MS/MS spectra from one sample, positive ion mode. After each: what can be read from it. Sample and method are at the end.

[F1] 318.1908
95.0855 -- 61 [C7H11+]
97.0650 -- 367 [C6H9O+]
99.0442 -- 1000 [C5H7O2+]
101.0598 -- 119 [C5H9O2+]
115.0756 -- 340 [C6H11O2+]
127.0767 -- 56
130.0127 -- 53
157.0860 -- 357 [C8H13O3+]
263.1064 -- 58
318.1924 -- 88 [precursor]
Assignment: Ion C15H28NO6+, likely [M+NH4]+ of C15H24O6; structure open. Confidence 0.91. Eluted at 1.4 min.

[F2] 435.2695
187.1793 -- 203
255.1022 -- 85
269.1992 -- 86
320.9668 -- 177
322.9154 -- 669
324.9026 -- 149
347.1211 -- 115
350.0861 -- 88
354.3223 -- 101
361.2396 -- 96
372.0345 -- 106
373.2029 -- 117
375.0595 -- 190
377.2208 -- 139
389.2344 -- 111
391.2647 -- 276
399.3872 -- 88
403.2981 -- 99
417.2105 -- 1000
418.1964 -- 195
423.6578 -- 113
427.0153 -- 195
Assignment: Unassigned. Eluted at 4.5 min.

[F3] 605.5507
93.0702 -- 36 [C7H9+]
95.0857 -- 413 [C7H11+]
97.1013 -- 214 [C7H13+]
107.0857 -- 42 [C8H11+]
109.1013 -- 295 [C8H13+]
111.1170 -- 139 [C8H15+]
121.1012 -- 144 [C9H13+]
123.0420 -- 22
123.1170 -- 165 [C9H15+]
125.1326 -- 26 [C9H17+]
135.1169 -- 157 [C10H15+]
137.1326 -- 78 [C10H17+]
149.1327 -- 82 [C11H17+]
151.1479 -- 40 [C11H19+]
153.1272 -- 25 [C10H17O+]
163.1481 -- 26 [C12H19+]
165.1640 -- 32 [C12H21+]
247.2421 -- 75 [C18H31+]
249.2576 -- 21 [C18H33+]
265.2529 -- 182 [C18H33O+]
267.2685 -- 89 [C18H35O+]
605.5504 -- 1000 [precursor]
Assignment: Ion C39H73O4+, likely [M+H-H2O]+ of C39H74O5; structure open. Class: Glycerolipids. Confidence 0.94. Eluted at 6.1 min.

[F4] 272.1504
213.1026 -- 418 [C13H13N2O+ (loss of CH5N3)]
230.1291 -- 100 [C13H16N3O+ (loss of CH2N2)]
255.1246 -- 1000 [C14H15N4O+ (loss of NH3)]
272.1510 -- 924 [precursor]
Assignment: Ion C14H18N5O+, likely [M+H]+ of C14H17N5O; structure open. Confidence 0.94. Eluted at 5.3 min.

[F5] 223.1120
105.0338 -- 1000 [C7H5O+]
117.0701 -- 31
145.0651 -- 100 [C10H9O+ (loss of C6H6)]
205.1015 -- 65 [C16H13+ (loss of H2O)]
223.1123 -- 377 [precursor]
Assignment: Ion C16H15O+, likely [M+H]+ of C16H14O; structure open. Confidence 0.87. Eluted at 7.8 min.
Candidates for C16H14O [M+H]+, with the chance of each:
Dypnone, CC(=CC(=O)c1ccccc1)c1ccccc1, p=0.13
2-methyl-1,3-diphenylprop-2-en-1-one, CC(=Cc1ccccc1)C(=O)c1ccccc1, p=0.04
not listed, p=0.83

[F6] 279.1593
95.0857 -- 180 [C7H11+]
105.0337 -- 172 [C7H5O+]
107.0857 -- 107 [C8H11+]
109.1015 -- 180 [C8H13+]
113.0599 -- 100 [C6H9O2+]
121.0284 -- 124 [C7H5O2+]
121.1013 -- 181 [C9H13+]
123.0805 -- 218 [C8H11O+]
135.0806 -- 192 [C9H11O+]
135.1169 -- 106 [C10H15+]
137.0961 -- 182 [C9H13O+]
149.0235 -- 261 [C8H5O3+]
149.0599 -- 1000 [C9H9O2+]
161.1329 -- 122 [C12H17+]
163.1120 -- 152 [C11H15O+]
221.1535 -- 99 [C14H21O2+ (loss of C2H2O2)]
233.0968 -- 180
233.1535 -- 108 [C15H21O2+ (loss of CH2O2)]
243.1388 -- 124 [C16H19O2+ (loss of 2 H2O)]
261.1487 -- 128 [C16H21O3+ (loss of H2O)]
261.1840 -- 103
279.1580 -- 492 [precursor]
Assignment: Composition C16H23O4+; not identified further. Confidence 0.99. Eluted at 6.3 min.

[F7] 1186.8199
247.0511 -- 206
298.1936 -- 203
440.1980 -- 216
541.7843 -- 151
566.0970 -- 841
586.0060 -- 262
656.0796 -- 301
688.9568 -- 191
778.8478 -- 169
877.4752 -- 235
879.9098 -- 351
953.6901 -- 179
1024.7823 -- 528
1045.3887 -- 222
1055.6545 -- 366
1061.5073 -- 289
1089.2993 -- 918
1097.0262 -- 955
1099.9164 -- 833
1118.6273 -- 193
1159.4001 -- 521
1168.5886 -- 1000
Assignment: No annotation. Eluted at 8.7 min.

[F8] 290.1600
101.0601 -- 93 [C5H9O2+]
106.9312 -- 27
109.0653 -- 51 [C7H9O+]
111.0443 -- 74 [C6H7O2+]
127.0753 -- 239 [C7H11O2+]
139.0815 -- 25
139.1121 -- 87 [C9H15O+]
164.1064 -- 30
167.1071 -- 199 [C10H15O2+]
169.0862 -- 1000 [C9H13O3+]
185.1174 -- 195 [C10H17O3+]
209.1168 -- 46 [C12H17O3+ (loss of CH7NO3)]
219.0992 -- 29
227.1280 -- 436 [C12H19O4+ (loss of CH5NO2)]
237.1140 -- 68 [C13H17O4+ (loss of 2 H2O + NH3)]
255.1247 -- 96
273.1336 -- 276 [C13H21O6+ (loss of NH3)]
Assignment: Composition C13H24NO6+; not identified further. Confidence 0.99. Eluted at 1.7 min.

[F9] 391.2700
149.0236 -- 74 [C8H5O3+]
289.2025 -- 412 [C16H25N4O+]
307.2133 -- 1000 [C16H27N4O2+ (loss of C5H8O)]
373.2603 -- 371 [C21H33N4O2+ (loss of H2O)]
391.2712 -- 640 [precursor]
Assignment: Ion C21H35N4O3+, likely [M+H]+ of C21H34N4O3; structure open. Confidence 0.93. Eluted at 6.5 min.
Candidates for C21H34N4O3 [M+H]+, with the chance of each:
CCCCC(=O)Nc1cc(NC(=O)CCCC)c(NC(=O)CCCC)cc1N (in silico), p=0.13
CC(C)(C)C(=O)Nc1cc(NC(=O)C(C)(C)C)c(NC(=O)C(C)(C)C)cc1N (in silico), p=0.05
not listed, p=0.82

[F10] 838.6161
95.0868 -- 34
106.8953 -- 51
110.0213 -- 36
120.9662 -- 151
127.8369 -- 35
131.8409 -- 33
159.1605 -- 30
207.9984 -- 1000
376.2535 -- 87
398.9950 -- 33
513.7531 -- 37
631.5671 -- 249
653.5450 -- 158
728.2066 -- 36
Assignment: Unassigned. Eluted at 8.4 min.

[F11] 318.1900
95.0861 -- 88 [C7H11+]
97.0650 -- 383 [C6H9O+]
99.0443 -- 1000 [C5H7O2+]
99.0808 -- 79 [C6H11O+]
101.0600 -- 198 [C5H9O2+]
109.0647 -- 56 [C7H9O+]
111.0809 -- 91 [C7H11O+]
113.0599 -- 205 [C6H9O2+]
115.0756 -- 336 [C6H11O2+]
123.0799 -- 72 [C8H11O+]
125.0961 -- 48 [C8H13O+]
127.0755 -- 153 [C7H11O2+]
137.0957 -- 49 [C9H13O+]
141.0910 -- 67 [C8H13O2+]
157.0862 -- 577 [C8H13O3+]
169.0871 -- 61 [C9H13O3+]
173.0810 -- 45 [C8H13O4+]
185.1180 -- 58 [C10H17O3+]
201.0667 -- 38
283.1530 -- 40 [C15H23O5+ (loss of H2O + NH3)]
300.1918 -- 45
301.1642 -- 79 [C15H25O6+ (loss of NH3)]
Assignment: Ion C15H28NO6+, likely [M+NH4]+ of C15H24O6; structure open. Confidence 0.91. Eluted at 5.8 min.

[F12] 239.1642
91.0544 -- 101 [C7H7+]
95.0857 -- 78 [C7H11+]
105.0337 -- 1000 [C7H5O+]
109.1013 -- 106 [C8H13+]
113.0599 -- 53 [C6H9O2+]
119.0494 -- 54 [C8H7O+]
121.1013 -- 63 [C9H13+]
123.0806 -- 114 [C8H11O+]
133.0651 -- 50
133.0860 -- 69
137.0962 -- 75 [C9H13O+]
145.0649 -- 46
151.1120 -- 47 [C10H15O+ (loss of C4H8O2)]
151.1483 -- 106 [C11H19+ (loss of C3H4O3)]
161.0600 -- 179
161.1326 -- 54 [C12H17+ (loss of C2H6O3)]
179.1434 -- 373 [C12H19O+ (loss of C2H4O2)]
181.0851 -- 48
193.1019 -- 78
221.0964 -- 329
221.1539 -- 83 [C14H21O2+ (loss of H2O)]
239.1612 -- 377
Assignment: Composition C14H23O3+; not identified further. Confidence 0.99. Eluted at 6.4 min.

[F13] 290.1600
90.0580 -- 34
101.0600 -- 90 [C5H9O2+]
109.0651 -- 42 [C7H9O+]
111.0441 -- 63 [C6H7O2+]
121.1009 -- 38
123.0800 -- 36
127.0753 -- 288 [C7H11O2+]
139.1116 -- 90 [C9H15O+]
157.1222 -- 44 [C9H17O2+]
162.8249 -- 36
167.1069 -- 128 [C10H15O2+]
169.0860 -- 1000 [C9H13O3+]
185.1170 -- 231 [C10H17O3+]
218.8649 -- 37
219.1004 -- 39
225.2479 -- 32
227.1280 -- 461 [C12H19O4+ (loss of CH5NO2)]
229.2056 -- 29
237.1133 -- 88 [C13H17O4+ (loss of 2 H2O + NH3)]
255.1213 -- 96
273.1336 -- 253 [C13H21O6+ (loss of NH3)]
290.1567 -- 243
Assignment: Composition C13H24NO6+; not identified further. Confidence 0.99. Eluted at 0.7 min.

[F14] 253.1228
105.0338 -- 45 [C7H5O+]
121.0651 -- 116 [C8H9O+]
131.0859 -- 38
133.0651 -- 1000 [C9H9O+]
159.0809 -- 56 [C11H11O+ (loss of C6H6O)]
235.1123 -- 55 [C17H15O+ (loss of H2O)]
253.1233 -- 181 [precursor]
Assignment: Ion C17H17O2+, likely [M+H]+ of C17H16O2; structure open. Confidence 0.91. Eluted at 9.4 min.

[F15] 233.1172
95.0494 -- 74 [C6H7O+]
105.0337 -- 205 [C7H5O+]
107.0494 -- 29 [C7H7O+]
111.0443 -- 360 [C6H7O2+]
123.0807 -- 75 [C8H11O+]
135.0806 -- 195 [C9H11O+ (loss of C5H6O2)]
137.0598 -- 43 [C8H9O2+ (loss of C6H8O)]
149.0599 -- 284 [C9H9O2+ (loss of C5H8O)]
159.0807 -- 69 [C11H11O+ (loss of C3H6O2)]
161.0964 -- 42 [C11H13O+ (loss of C3H4O2)]
163.0757 -- 49 [C10H11O2+ (loss of C4H6O)]
173.0963 -- 37 [C12H13O+ (loss of C2H4O2)]
175.0757 -- 42 [C11H11O2+ (loss of C3H6O)]
177.0913 -- 92 [C11H13O2+ (loss of C3H4O)]
187.1120 -- 250 [C13H15O+ (loss of CH2O2)]
191.1070 -- 220 [C12H15O2+ (loss of C2H2O)]
197.0965 -- 52 [C14H13O+ (loss of 2 H2O)]
203.1070 -- 34 [C13H15O2+ (loss of CH2O)]
205.0863 -- 58 [C12H13O3+ (loss of C2H4)]
205.1225 -- 358 [C13H17O2+ (loss of CO)]
215.1069 -- 337 [C14H15O2+ (loss of H2O)]
233.1175 -- 1000 [precursor]
Assignment: Composition C14H17O3+; not identified further. Confidence 0.99. Eluted at 5.8 min.

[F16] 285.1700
107.0857 -- 52 [C8H11+]
121.1016 -- 49 [C9H13+]
137.0599 -- 110 [C8H9O2+]
151.0757 -- 148 [C9H11O2+]
151.1484 -- 149 [C11H19+]
153.0915 -- 49 [C9H13O2+]
155.0706 -- 73 [C8H11O3+]
165.0913 -- 124 [C10H13O2+]
169.0864 -- 57 [C9H13O3+]
175.1484 -- 58 [C13H19+]
179.0704 -- 56
183.0656 -- 135 [C9H11O4+]
197.0813 -- 143 [C10H13O4+ (loss of C5H12O)]
203.1434 -- 57 [C14H19O+ (loss of CH6O4)]
211.0969 -- 75 [C11H15O4+ (loss of C4H10O)]
211.1696 -- 101 [C13H23O2+ (loss of C2H2O3)]
221.1539 -- 152 [C14H21O2+ (loss of CH2O2 + H2O)]
223.1697 -- 55 [C14H23O2+ (loss of CH2O3)]
239.1647 -- 825 [C14H23O3+ (loss of CH2O2)]
249.1488 -- 96 [C15H21O3+ (loss of 2 H2O)]
267.1596 -- 447 [C15H23O4+ (loss of H2O)]
285.1697 -- 1000 [precursor]
Assignment: Ion C15H25O5+, likely [M+H]+ of C15H24O5; structure open. Confidence 0.95. Eluted at 2.8 min.
Candidates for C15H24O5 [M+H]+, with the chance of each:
CCCCC(C)CCCC1=C(O)C(CC(=O)O)OC1=O, p=0.10
not listed, p=0.90

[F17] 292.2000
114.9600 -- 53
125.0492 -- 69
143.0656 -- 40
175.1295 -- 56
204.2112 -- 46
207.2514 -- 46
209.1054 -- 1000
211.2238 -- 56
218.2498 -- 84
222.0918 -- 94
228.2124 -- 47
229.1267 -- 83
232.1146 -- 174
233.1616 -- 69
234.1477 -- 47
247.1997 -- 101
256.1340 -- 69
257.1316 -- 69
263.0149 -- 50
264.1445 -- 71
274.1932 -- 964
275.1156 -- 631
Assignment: No confident match or formula. Eluted at 5.6 min.

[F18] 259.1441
175.0869 -- 9 [C10H11N2O+ (loss of C5H8O)]
176.0710 -- 10 [C10H10NO2+ (loss of C5H9N)]
176.0947 -- 26 [C10H12N2O+•]
177.0790 -- 12
245.1291 -- 205 [C14H17N2O2+ (loss of CH2)]
259.1449 -- 1000 [precursor]
Assignment: Composition C15H19N2O2+; not identified further. Confidence 0.99. Eluted at 9.1 min.

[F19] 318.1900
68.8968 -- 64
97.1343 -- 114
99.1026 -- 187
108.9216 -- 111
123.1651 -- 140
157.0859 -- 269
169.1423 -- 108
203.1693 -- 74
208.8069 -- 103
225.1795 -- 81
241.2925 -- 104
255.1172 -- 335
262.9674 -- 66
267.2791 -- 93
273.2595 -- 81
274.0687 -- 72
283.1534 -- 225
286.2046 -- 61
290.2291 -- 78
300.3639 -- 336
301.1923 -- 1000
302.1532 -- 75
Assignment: No annotation. Eluted at 4.8 min.

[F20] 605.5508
93.0702 -- 92 [C7H9+]
95.0859 -- 687 [C7H11+]
97.1015 -- 375 [C7H13+]
107.0859 -- 83 [C8H11+]
109.1015 -- 452 [C8H13+]
111.0810 -- 27
111.1172 -- 203 [C8H15+]
121.1015 -- 266 [C9H13+]
123.1172 -- 216 [C9H15+]
125.1327 -- 35 [C9H17+]
135.1172 -- 242 [C10H15+]
137.1328 -- 103 [C10H17+]
149.1329 -- 116 [C11H17+]
151.1484 -- 75 [C11H19+]
153.1279 -- 34 [C10H17O+]
163.1483 -- 58 [C12H19+]
165.1642 -- 50 [C12H21+]
247.2427 -- 111 [C18H31+]
249.2582 -- 24
265.2532 -- 243 [C18H33O+]
267.2690 -- 97 [C18H35O+]
605.5515 -- 1000 [precursor]
Assignment: Composition C39H73O4+; not identified further. Class: Glycerolipids. Confidence 1.00. Eluted at 2.9 min.

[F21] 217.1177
96.0814 -- 106 [C6H10N+]
98.0602 -- 914 [C5H8NO+]
98.9757 -- 154
111.0443 -- 160 [C6H7O2+]
111.0680 -- 208
123.0807 -- 285 [C8H11O+ (loss of CH6N2O3)]
136.1299 -- 83
138.0915 -- 1000 [C8H12NO+ (loss of CH5NO3)]
154.1232 -- 189
155.0704 -- 480 [C8H11O3+ (loss of CH6N2O)]
158.0127 -- 156
159.1164 -- 105
171.1161 -- 97
172.0970 -- 575 [C8H14NO3+ (loss of CH3NO)]
173.0815 -- 313 [C8H13O4+ (loss of CH4N2)]
175.1120 -- 399
175.9846 -- 287
189.0913 -- 98
189.1305 -- 108
199.0975 -- 152
199.1119 -- 137
200.1018 -- 97
Assignment: Composition C9H17N2O4+; not identified further. Confidence 0.98. Eluted at 4.2 min.

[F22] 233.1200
111.0443 -- 16 [C6H7O2+]
122.0729 -- 24 [C8H10O+•]
135.0807 -- 41 [C9H11O+ (loss of C5H6O2)]
149.0600 -- 142 [C9H9O2+ (loss of C5H8O)]
150.0634 -- 21
159.0808 -- 41 [C11H11O+ (loss of C3H6O2)]
161.0965 -- 21 [C11H13O+ (loss of C3H4O2)]
163.0757 -- 18 [C10H11O2+ (loss of C4H6O)]
173.0963 -- 26 [C12H13O+ (loss of C2H4O2)]
173.9854 -- 20
175.1124 -- 17 [C12H15O+ (loss of C2H2O2)]
177.0914 -- 51 [C11H13O2+ (loss of C3H4O)]
187.0752 -- 15 [C12H11O2+ (loss of C2H6O)]
187.1121 -- 158 [C13H15O+ (loss of CH2O2)]
189.1276 -- 19 [C13H17O+ (loss of CO2)]
190.9879 -- 17
191.1071 -- 58 [C12H15O2+ (loss of C2H2O)]
205.0878 -- 30
205.1227 -- 150 [C13H17O2+ (loss of CO)]
215.1070 -- 219 [C14H15O2+ (loss of H2O)]
215.1438 -- 40
233.1179 -- 1000 [precursor]
Assignment: Composition C14H17O3+; not identified further. Confidence 0.92. Eluted at 8.1 min.

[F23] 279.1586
95.0857 -- 318 [C7H11+]
106.8947 -- 146
119.0858 -- 259 [C9H11+]
121.1019 -- 252 [C9H13+]
123.1163 -- 180 [C9H15+]
133.1015 -- 138 [C10H13+]
137.0960 -- 161 [C9H13O+]
149.0237 -- 761 [C8H5O3+]
159.1173 -- 164 [C12H15+]
165.0701 -- 243 [C13H9+]
191.1060 -- 175 [C12H15O2+ (loss of C4H8O2)]
219.1032 -- 157 [C13H15O3+ (loss of C3H8O)]
233.1559 -- 191
237.1605 -- 122
243.1372 -- 164 [C16H19O2+ (loss of 2 H2O)]
252.9274 -- 215
258.1317 -- 125
261.1129 -- 135
261.1479 -- 236 [C16H21O3+ (loss of H2O)]
279.1555 -- 1000
Assignment: Ion C16H23O4+, likely [M+H]+ of C16H22O4; structure open. Confidence 0.86. Eluted at 1.3 min.

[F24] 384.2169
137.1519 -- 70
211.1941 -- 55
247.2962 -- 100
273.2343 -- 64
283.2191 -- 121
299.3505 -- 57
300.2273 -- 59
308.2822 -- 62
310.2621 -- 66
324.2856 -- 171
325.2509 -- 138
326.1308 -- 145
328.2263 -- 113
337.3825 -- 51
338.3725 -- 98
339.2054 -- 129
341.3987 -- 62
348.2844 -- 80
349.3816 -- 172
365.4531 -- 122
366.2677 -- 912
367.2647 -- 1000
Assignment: Not annotated. Eluted at 7.6 min.

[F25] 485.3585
102.0916 -- 205 [C5H12NO+]
123.0421 -- 6
123.1170 -- 9 [C9H15+]
128.1073 -- 9 [C7H14NO+]
181.0838 -- 10
184.1698 -- 42 [C11H22NO+]
195.0994 -- 11
221.1149 -- 7
253.1413 -- 7
255.1199 -- 7
279.1567 -- 5
302.1966 -- 101 [C15H28NO5+]
313.1624 -- 5
353.1935 -- 9
411.2357 -- 7
424.3064 -- 7
485.3588 -- 1000 [precursor]
Assignment: Ion C26H49N2O6+, likely [M+H]+ of C26H48N2O6; structure open. Confidence 0.95. Eluted at 5.7 min.
Candidates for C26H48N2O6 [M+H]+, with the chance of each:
CC1(C)CC(OC(=O)CCC(=O)OC2CC(C)(C)N(CCO)C(C)(C)C2)CC(C)(C)N1CCO, p=0.49
CCON1C(C)(C)CC(OC(=O)CCC(=O)OC2CC(C)(C)N(OCC)C(C)(C)C2)CC1(C)C, p=0.08
not listed, p=0.43

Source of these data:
Source: Homo sapiens
MS platform: LTQ Orbitrap Velos
Sample: material: primary human airway epithelial cells; time: 0 h; method: lipidomics, positive mode, LC-MS/MS, LTQ Orbitrap Velos; extract: MPLEx chloroform/methanol, lipid phase; treatment: mock infection
Data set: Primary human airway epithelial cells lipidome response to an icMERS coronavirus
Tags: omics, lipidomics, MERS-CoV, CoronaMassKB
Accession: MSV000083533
